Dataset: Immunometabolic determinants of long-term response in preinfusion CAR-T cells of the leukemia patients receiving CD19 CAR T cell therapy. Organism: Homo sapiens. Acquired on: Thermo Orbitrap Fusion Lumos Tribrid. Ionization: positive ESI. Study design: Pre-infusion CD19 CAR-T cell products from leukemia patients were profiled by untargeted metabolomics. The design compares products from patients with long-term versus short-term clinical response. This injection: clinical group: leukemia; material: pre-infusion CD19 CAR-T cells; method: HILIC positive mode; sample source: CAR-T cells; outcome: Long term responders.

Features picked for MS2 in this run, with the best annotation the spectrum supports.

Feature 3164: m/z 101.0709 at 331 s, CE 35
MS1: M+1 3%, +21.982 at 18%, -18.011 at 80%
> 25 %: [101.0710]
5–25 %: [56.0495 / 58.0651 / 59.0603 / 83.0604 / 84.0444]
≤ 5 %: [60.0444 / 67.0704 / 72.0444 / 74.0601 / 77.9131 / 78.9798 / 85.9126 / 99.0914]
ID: C4H9N2O+; most likely C4H8N2O as [M+H]+. No structure assigned. (p = 0.92).
Fragment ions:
  101.0710 C4H9N2O+ (precursor)
  84.0444 C4H6NO+ loss of NH3
  83.0604 C4H7N2+ loss of H2O
  72.0444 C3H6NO+ loss of CH3N
  60.0444 C2H6NO+ loss of C2H3N
  59.0603 C2H7N2+ loss of C2H2O
  58.0651 C3H8N+ loss of HNCO
  56.0495 C3H6N+ loss of CH3NO

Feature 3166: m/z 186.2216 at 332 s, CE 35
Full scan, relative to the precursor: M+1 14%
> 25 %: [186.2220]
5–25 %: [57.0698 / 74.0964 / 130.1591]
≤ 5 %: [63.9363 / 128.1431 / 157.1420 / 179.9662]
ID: Composition C12H28N+; not identified further. Likely class: Organonitrogen compounds. (p = 1.00).
Fragment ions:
  186.2220 C12H28N+ (precursor)
  130.1591 C8H20N+ loss of C4H8
  128.1431 C8H18N+ loss of C4H10
  74.0964 C4H12N+
  57.0698 C4H9+

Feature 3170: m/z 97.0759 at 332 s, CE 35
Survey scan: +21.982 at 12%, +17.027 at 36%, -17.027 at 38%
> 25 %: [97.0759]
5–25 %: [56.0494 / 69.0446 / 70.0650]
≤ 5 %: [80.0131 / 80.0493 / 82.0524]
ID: Composition C5H9N2+; not identified further. (p = 1.00).
Fragment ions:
  97.0759 C5H9N2+ (precursor)
  80.0493 C5H6N+ loss of NH3
  70.0650 C4H8N+ loss of HCN
  69.0446 C3H5N2+ loss of C2H4
  56.0494 C3H6N+ loss of C2H3N

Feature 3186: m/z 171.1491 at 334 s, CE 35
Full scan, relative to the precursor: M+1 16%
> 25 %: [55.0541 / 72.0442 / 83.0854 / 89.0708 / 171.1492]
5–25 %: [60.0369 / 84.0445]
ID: C9H19N2O+; most likely C9H18N2O as [M+H]+. No structure assigned. (p = 0.88).
Fragment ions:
  171.1492 C9H19N2O+ (precursor)
  89.0708 C3H9N2O+ loss of C6H10
  84.0445 C4H6NO+ loss of C5H13N
  83.0854 C6H11+ loss of C3H8N2O
  72.0442 C3H6NO+ loss of C6H13N
  55.0541 C4H7+
Possible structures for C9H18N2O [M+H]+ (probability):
  3-Cyclohexyl-1,1-dimethylurea, CN(C)C(=O)NC1CCCCC1, p=14%
  none of these, p=86%

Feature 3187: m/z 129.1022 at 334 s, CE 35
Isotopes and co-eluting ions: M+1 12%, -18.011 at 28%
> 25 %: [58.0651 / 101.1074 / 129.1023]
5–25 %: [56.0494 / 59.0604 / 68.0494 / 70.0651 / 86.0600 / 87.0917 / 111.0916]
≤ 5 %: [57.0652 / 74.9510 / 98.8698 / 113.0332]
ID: C6H13N2O+; most likely C6H12N2O as [M+H]+. No structure assigned. (p = 0.93).
Fragment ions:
  129.1023 C6H13N2O+ (precursor)
  111.0916 C6H11N2+ loss of H2O
  101.1074 C5H13N2+ loss of CO
  87.0917 C4H11N2+ loss of C2H2O
  86.0600 C4H8NO+ loss of C2H5N
  70.0651 C4H8N+ loss of C2H5NO
  68.0494 C4H6N+ loss of C2H7NO
  59.0604 C2H7N2+ loss of C4H6O
  58.0651 C3H8N+ loss of C3H5NO
  56.0494 C3H6N+ loss of C3H7NO
Possible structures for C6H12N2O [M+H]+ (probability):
  4-methylpiperazine-1-carbaldehyde, CN1CCN(C=O)CC1, p=35%
  1-Acetylpiperazine, CC(=O)N1CCNCC1, p=4%
  none of these, p=61%

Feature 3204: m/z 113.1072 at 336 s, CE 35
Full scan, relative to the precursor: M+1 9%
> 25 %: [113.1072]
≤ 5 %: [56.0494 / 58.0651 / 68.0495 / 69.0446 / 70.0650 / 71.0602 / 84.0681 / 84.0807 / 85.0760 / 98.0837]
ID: Tentative: 1,4-Diazabicyclo[2.2.2]octane (C6H12N2, [M+H]+), C1CN2CCN1CC2, or a close isomer. (Organoheterocyclic compounds / Diazinanes).
Fragment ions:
  113.1072 C6H13N2+ (precursor)
  84.0807 C5H10N+ loss of CH3N
  70.0650 C4H8N+ loss of C2H5N
  58.0651 C3H8N+ loss of C3H5N
  56.0494 C3H6N+ loss of C3H7N

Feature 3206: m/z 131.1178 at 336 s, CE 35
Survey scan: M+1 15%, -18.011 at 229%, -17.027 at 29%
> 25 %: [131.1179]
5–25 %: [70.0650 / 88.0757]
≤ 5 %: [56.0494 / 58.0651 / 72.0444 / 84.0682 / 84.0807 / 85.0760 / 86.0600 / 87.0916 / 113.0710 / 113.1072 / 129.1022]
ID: Formula C6H14N2O, ion [M+H]+. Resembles 1-Piperazineethanol (OCCN1CCNCC1) but not peak for peak; possibly an isomer.
Fragment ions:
  131.1179 C6H15N2O+ (precursor)
  113.1072 C6H13N2+ loss of H2O
  88.0757 C4H10NO+ loss of C2H5N
  84.0807 C5H10N+ loss of CH5NO
  70.0650 C4H8N+ loss of C2H7NO
  58.0651 C3H8N+ loss of C3H7NO
  56.0494 C3H6N+ loss of C3H9NO

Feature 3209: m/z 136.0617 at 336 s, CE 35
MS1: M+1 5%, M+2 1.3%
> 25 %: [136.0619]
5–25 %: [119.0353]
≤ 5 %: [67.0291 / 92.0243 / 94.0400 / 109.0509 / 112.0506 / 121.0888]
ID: Neutral formula C5H5N5 ([M+H]+); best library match Adenine, SMILES Nc1ncnc2[nH]cnc12. Class: Organoheterocyclic compounds > Imidazopyrimidines.
Fragment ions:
  136.0619 C5H6N5+ (precursor)
  119.0353 C5H3N4+ loss of NH3
  109.0509 C4H5N4+ loss of HCN
  94.0400 C4H4N3+ loss of CH2N2
  92.0243 C4H2N3+ loss of CH4N2
  67.0291 C3H3N2+ loss of C2H3N3

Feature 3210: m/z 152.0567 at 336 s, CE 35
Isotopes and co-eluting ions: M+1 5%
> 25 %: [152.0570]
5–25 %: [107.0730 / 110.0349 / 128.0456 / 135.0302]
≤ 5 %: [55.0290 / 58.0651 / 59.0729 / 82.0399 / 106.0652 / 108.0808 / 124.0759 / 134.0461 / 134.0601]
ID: Composition C5H6N5O+; not identified further. Likely class: Imidazopyrimidines. (p = 1.00).
Fragment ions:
  152.0570 C5H6N5O+ (precursor)
  135.0302 C5H3N4O+ loss of NH3
  134.0461 C5H4N5+ loss of H2O
  110.0349 C4H4N3O+ loss of CH2N2
  82.0399 C3H4N3+ loss of C2H2N2O
  55.0290 C2H3N2+ loss of C3H3N3O

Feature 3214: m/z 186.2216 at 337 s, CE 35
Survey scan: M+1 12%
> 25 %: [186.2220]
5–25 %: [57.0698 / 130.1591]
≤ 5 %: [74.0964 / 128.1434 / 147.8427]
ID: Composition C12H28N+; not identified further. Likely class: Organonitrogen compounds. (p = 1.00).
Fragment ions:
  186.2220 C12H28N+ (precursor)
  130.1591 C8H20N+ loss of C4H8
  128.1434 C8H18N+ loss of C4H10
  74.0964 C4H12N+
  57.0698 C4H9+

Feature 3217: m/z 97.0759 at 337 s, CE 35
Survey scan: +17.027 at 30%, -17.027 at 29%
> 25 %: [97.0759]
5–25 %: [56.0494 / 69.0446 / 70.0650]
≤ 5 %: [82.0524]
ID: Composition C5H9N2+; not identified further. (p = 1.00).
Fragment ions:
  97.0759 C5H9N2+ (precursor)
  70.0650 C4H8N+ loss of HCN
  69.0446 C3H5N2+ loss of C2H4
  56.0494 C3H6N+ loss of C2H3N

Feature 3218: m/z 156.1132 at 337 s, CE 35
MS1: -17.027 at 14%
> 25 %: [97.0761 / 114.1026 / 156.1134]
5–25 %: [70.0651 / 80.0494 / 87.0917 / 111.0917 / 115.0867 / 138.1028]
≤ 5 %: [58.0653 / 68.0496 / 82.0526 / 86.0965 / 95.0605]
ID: Composition C7H14N3O+; not identified further. (p = 0.98).
Fragment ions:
  156.1134 C7H14N3O+ (precursor)
  138.1028 C7H12N3+ loss of H2O
  115.0867 C5H11N2O+ loss of C2H3N
  114.1026 C5H12N3+ loss of C2H2O
  111.0917 C6H11N2+ loss of CH3NO
  97.0761 C5H9N2+ loss of C2H5NO
  95.0605 C5H7N2+ loss of C2H7NO
  87.0917 C4H11N2+ loss of C3H3NO
  86.0965 C5H12N+ loss of C2H2N2O
  80.0494 C5H6N+ loss of C2H8N2O
  70.0651 C4H8N+ loss of C3H6N2O
  68.0496 C4H6N+ loss of C3H8N2O
  58.0653 C3H8N+ loss of C4H6N2O

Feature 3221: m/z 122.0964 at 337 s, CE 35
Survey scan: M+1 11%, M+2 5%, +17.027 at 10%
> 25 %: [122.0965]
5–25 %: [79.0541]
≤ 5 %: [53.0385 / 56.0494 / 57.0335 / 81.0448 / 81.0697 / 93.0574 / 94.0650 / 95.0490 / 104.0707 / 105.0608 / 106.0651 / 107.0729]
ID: Composition C8H12N+; not identified further. Likely class: Pyridines and derivatives. (p = 1.00).
Fragment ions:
  122.0965 C8H12N+ (precursor)
  107.0729 C7H9N+•
  106.0651 C7H8N+ loss of CH4
  94.0650 C6H8N+ loss of C2H4
  93.0574 C6H7N+•
  81.0697 C6H9+ loss of C2H3N
  79.0541 C6H7+ loss of C2H5N
  56.0494 C3H6N+ loss of C5H6
  53.0385 C4H5+ loss of C4H7N

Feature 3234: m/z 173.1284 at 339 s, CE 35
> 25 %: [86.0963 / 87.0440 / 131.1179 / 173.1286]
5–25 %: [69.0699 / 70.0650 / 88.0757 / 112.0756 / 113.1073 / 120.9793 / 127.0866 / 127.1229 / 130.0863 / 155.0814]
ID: C8H17N2O2+; most likely C8H16N2O2 as [M+H]+. No structure assigned. (p = 0.85).
Fragment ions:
  173.1286 C8H17N2O2+ (precursor)
  131.1179 C6H15N2O+ loss of C2H2O
  130.0863 C6H12NO2+ loss of C2H5N
  127.1229 C7H15N2+ loss of CH2O2
  127.0866 C6H11N2O+ loss of C2H6O
  113.1073 C6H13N2+ loss of C2H4O2
  112.0756 C6H10NO+ loss of C2H7NO
  88.0757 C4H10NO+ loss of C4H7NO
  87.0440 C4H7O2+ loss of C4H10N2
  86.0963 C5H12N+ loss of C3H5NO2
  70.0650 C4H8N+
  69.0699 C5H9+
Possible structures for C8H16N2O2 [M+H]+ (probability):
  CC(=O)C(=O)NCCCCCN (in silico), p=13%
  N-(5-formamidopentyl)acetamide, CC(=O)NCCCCCNC=O (in silico), p=5%
  1-[4-(2-hydroxyethyl)piperazin-1-yl]ethanone, CC(=O)N1CCN(CCO)CC1, p=3%
  none of these, p=79%

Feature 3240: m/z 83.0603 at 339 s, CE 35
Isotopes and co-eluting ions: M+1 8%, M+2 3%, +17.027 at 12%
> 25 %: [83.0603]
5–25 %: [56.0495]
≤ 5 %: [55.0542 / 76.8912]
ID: Composition C4H7N2+; not identified further. May be an in-source fragment. (p = 0.93).
Fragment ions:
  83.0603 C4H7N2+ (precursor)
  56.0495 C3H6N+ loss of HCN

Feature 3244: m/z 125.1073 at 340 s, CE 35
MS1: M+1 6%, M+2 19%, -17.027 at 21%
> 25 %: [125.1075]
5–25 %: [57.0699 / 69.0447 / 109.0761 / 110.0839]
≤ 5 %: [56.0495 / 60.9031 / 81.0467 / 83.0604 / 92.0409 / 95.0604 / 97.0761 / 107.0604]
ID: Composition C7H13N2+; not identified further. (p = 1.00).
Fragment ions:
  125.1075 C7H13N2+ (precursor)
  109.0761 C6H9N2+ loss of CH4
  97.0761 C5H9N2+ loss of C2H4
  95.0604 C5H7N2+ loss of C2H6
  83.0604 C4H7N2+ loss of C3H6
  69.0447 C3H5N2+ loss of C4H8
  57.0699 C4H9+ loss of C3H4N2
  56.0495 C3H6N+ loss of C4H7N

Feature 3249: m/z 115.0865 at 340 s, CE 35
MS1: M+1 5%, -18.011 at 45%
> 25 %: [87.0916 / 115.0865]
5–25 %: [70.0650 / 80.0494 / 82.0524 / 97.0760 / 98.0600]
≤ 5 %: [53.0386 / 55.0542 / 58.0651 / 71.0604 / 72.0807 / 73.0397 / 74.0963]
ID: Composition C5H11N2O+; not identified further. (p = 1.00).
Fragment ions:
  115.0865 C5H11N2O+ (precursor)
  98.0600 C5H8NO+ loss of NH3
  97.0760 C5H9N2+ loss of H2O
  87.0916 C4H11N2+ loss of CO
  80.0494 C5H6N+ loss of H2O + NH3
  71.0604 C3H7N2+ loss of C2H4O
  70.0650 C4H8N+ loss of CH3NO
  58.0651 C3H8N+ loss of C2H3NO
  55.0542 C4H7+ loss of CH4N2O
  53.0386 C4H5+ loss of CH6N2O

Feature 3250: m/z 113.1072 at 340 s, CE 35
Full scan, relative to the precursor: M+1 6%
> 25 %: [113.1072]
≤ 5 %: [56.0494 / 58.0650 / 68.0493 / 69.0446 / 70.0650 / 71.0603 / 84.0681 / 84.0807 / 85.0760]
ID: C6H12N2, [M+H]+: 1,4-Diazabicyclo[2.2.2]octane or an isomer (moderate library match). C1CN2CCN1CC2. Belongs to Organoheterocyclic compounds > Diazinanes. May be an in-source fragment of 3234.
Fragment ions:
  113.1072 C6H13N2+ (precursor)
  84.0807 C5H10N+ loss of CH3N
  70.0650 C4H8N+ loss of C2H5N
  58.0650 C3H8N+ loss of C3H5N
  56.0494 C3H6N+ loss of C3H7N

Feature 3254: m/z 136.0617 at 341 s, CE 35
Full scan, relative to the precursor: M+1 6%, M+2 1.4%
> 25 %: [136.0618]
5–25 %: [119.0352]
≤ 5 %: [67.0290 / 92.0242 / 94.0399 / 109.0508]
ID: Adenine, C5H5N5, [M+H]+, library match (level 2). SMILES c1(N)ncnc2[nH]cnc12. Class: Organoheterocyclic compounds > Imidazopyrimidines.
Fragment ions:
  136.0618 C5H6N5+ (precursor)
  119.0352 C5H3N4+ loss of NH3
  109.0508 C4H5N4+ loss of HCN
  94.0399 C4H4N3+ loss of CH2N2
  92.0242 C4H2N3+ loss of CH4N2
  67.0290 C3H3N2+ loss of C2H3N3

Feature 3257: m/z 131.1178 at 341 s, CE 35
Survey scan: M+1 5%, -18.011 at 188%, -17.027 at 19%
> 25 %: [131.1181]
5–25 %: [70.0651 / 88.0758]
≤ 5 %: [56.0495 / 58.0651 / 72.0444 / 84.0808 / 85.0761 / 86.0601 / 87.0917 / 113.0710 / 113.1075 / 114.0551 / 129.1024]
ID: C6H14N2O, [M+H]+: 1-Piperazineethanol or an isomer (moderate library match). OCCN1CCNCC1 May be an in-source fragment of 3234.
Fragment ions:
  131.1181 C6H15N2O+ (precursor)
  113.1075 C6H13N2+ loss of H2O
  88.0758 C4H10NO+ loss of C2H5N
  84.0808 C5H10N+ loss of CH5NO
  70.0651 C4H8N+ loss of C2H7NO
  58.0651 C3H8N+ loss of C3H7NO
  56.0495 C3H6N+ loss of C3H9NO
